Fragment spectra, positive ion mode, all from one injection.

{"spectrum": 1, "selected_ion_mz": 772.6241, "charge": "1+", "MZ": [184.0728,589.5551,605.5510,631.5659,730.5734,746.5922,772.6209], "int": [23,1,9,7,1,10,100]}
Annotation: ether phosphatidylcholine; PC O-36:2; C44H86NO7P; [M+H]+. tR 451 s.
Peak formulas, by exact mass: 184.0728 = C5H15NO4P+ | 589.5551 = C39H73O3+ | 605.5510 = C39H73O4+ | 631.5659 = C41H75O4+ | 730.5734 = C41H81NO7P+ | 772.6209 = C44H87NO7P+ (precursor)

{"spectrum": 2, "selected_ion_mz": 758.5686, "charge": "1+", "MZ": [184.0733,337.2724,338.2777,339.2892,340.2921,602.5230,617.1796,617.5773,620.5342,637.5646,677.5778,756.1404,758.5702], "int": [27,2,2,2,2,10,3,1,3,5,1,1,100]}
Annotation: phosphatidylcholine; PC 34:2; C42H80NO8P; [M+H]+. tR 465 s.
Peak formulas, by exact mass: 184.0733 = C5H15NO4P+ | 337.2724 = C21H37O3+ | 339.2892 = C21H39O3+ | 602.5230 = C35H73NO4P+ | 620.5342 = C35H75NO5P+ | 758.5702 = C42H81NO8P+ (precursor)

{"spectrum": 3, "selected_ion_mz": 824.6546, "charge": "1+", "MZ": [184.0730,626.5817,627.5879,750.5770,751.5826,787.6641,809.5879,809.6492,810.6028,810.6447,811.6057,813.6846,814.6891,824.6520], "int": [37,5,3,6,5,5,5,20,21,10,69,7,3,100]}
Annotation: Lipid: PC O-40:4 (C48H90NO7P, [M+H]+). tR 471 s.
Peak formulas, by exact mass: 184.0730 = C5H15NO4P+ | 750.5770 = C44H81NO6P+ | 824.6520 = C48H91NO7P+ (precursor)

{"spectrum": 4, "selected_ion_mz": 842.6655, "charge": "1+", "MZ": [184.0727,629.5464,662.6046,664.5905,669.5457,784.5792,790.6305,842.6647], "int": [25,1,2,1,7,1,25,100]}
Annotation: Level 3: PC 40:2 | C48H92NO8P | [M+H]+. tR 497 s.
Peak formulas, by exact mass: 184.0727 = C5H15NO4P+ | 629.5464 = C41H73O4+ | 669.5457 = C36H78O8P+ | 784.5792 = C44H83NO8P+ | 790.6305 = C44H89NO8P+ | 842.6647 = C48H93NO8P+ (precursor)

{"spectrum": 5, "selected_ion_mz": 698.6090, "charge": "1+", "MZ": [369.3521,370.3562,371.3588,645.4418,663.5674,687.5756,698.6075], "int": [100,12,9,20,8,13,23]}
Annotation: Likely formula C45H76O4 ([M+NH4]+, ion C45H80NO4+). Class: Steroids and steroid derivatives. (p = 0.91). tR 529 s.
Peak formulas, by exact mass: 369.3521 = C27H45+ | 663.5674 = C45H75O3+ | 698.6075 = C45H80NO4+ (precursor)

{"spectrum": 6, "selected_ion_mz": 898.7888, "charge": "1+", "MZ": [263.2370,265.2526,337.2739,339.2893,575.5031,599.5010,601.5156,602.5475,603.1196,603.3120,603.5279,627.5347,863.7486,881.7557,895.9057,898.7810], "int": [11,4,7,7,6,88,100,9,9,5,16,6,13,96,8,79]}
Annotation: Level 3: TG 54:5 | C57H100O6 | [M+NH4]+. tR 616 s.
Peak formulas, by exact mass: 263.2370 = C18H31O+ | 265.2526 = C18H33O+ | 337.2739 = C21H37O3+ | 339.2893 = C21H39O3+ | 575.5031 = C37H67O4+ | 599.5010 = C39H67O4+ | 601.5156 = C39H69O4+ | 627.5347 = C41H71O4+ | 863.7486 = C57H99O5+ | 881.7557 = C57H101O6+ | 898.7810 = C57H104NO6+ (precursor)

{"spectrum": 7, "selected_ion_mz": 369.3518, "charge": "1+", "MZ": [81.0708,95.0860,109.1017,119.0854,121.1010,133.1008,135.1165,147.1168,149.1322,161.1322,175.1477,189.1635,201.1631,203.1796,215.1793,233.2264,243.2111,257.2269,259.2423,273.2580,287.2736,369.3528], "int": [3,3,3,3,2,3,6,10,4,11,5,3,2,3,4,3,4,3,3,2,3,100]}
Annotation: The ion is C27H45+. Class: Steroids and steroid derivatives. (p = 1.00). tR 649 s.
Peak formulas, by exact mass: 81.0708 = C6H9+ | 95.0860 = C7H11+ | 109.1017 = C8H13+ | 119.0854 = C9H11+ | 121.1010 = C9H13+ | 133.1008 = C10H13+ | 135.1165 = C10H15+ | 147.1168 = C11H15+ | 149.1322 = C11H17+ | 161.1322 = C12H17+ | 175.1477 = C13H19+ | 189.1635 = C14H21+ | 201.1631 = C15H21+ | 203.1796 = C15H23+ | 215.1793 = C16H23+ | 233.2264 = C17H29+ | 243.2111 = C18H27+ | 257.2269 = C19H29+ | 259.2423 = C19H31+ | 273.2580 = C20H33+ | 287.2736 = C21H35+ | 369.3528 = C27H45+ (precursor)

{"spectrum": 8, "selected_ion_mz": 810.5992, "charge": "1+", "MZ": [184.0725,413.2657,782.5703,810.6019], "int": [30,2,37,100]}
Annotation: Fragments are those of a phosphatidylcholine. Mass fits PC 38:4, C46H84NO8P, as [M+H]+. Only the total of carbons and double bonds is known. tR 670 s.
Peak formulas, by exact mass: 184.0725 = C5H15NO4P+ | 782.5703 = C44H81NO8P+ | 810.6019 = C46H85NO8P+ (precursor)

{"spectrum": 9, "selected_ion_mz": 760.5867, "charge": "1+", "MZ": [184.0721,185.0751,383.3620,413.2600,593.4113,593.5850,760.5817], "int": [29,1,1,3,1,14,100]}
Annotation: Fragments are those of a phosphatidylcholine. Mass fits PC 34:1, C42H82NO8P, as [M+H]+. tR 680 s.
Peak formulas, by exact mass: 184.0721 = C5H15NO4P+ | 593.5850 = C39H77O3+ | 760.5817 = C42H83NO8P+ (precursor)

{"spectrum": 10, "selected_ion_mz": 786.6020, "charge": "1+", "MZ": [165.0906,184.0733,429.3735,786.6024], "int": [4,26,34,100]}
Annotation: Level 3: PC 36:2 | C44H84NO8P | [M+H]+. tR 695 s.
Peak formulas, by exact mass: 165.0906 = C10H13O2+ | 184.0733 = C5H15NO4P+ | 429.3735 = C29H49O2+ | 786.6024 = C44H85NO8P+ (precursor)

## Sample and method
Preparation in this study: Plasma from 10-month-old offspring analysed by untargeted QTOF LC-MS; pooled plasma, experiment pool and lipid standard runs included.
Run type: pooled QC
Study: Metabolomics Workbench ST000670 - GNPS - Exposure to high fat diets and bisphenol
